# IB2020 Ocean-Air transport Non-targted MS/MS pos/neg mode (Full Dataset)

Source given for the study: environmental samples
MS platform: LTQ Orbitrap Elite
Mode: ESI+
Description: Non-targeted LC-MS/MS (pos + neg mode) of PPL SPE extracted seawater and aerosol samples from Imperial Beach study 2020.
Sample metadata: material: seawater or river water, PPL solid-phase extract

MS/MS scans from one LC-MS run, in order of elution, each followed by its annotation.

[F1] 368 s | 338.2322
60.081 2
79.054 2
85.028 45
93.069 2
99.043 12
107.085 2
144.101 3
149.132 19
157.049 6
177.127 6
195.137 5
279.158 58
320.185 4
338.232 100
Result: acylcarnitine; CAR 12:3; C19H31NO4; [M+H]+.

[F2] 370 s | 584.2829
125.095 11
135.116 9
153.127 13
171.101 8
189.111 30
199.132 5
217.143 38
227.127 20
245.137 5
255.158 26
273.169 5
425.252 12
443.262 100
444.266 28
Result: Ion formula C25H47NO12P+; adduct and structure open. Confidence 0.99.

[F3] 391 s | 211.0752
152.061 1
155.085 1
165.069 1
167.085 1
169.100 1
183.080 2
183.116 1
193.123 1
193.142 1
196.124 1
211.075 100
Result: Ion formula C14H11O2+; adduct and structure open. Confidence 0.99.

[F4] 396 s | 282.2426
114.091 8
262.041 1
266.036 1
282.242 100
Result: Ion formula C17H32NO2+; adduct and structure open. Confidence 0.97.

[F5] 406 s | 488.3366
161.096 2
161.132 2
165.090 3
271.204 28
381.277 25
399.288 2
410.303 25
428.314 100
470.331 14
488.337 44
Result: Ion formula C29H46NO5+; adduct and structure open. Confidence 1.00.
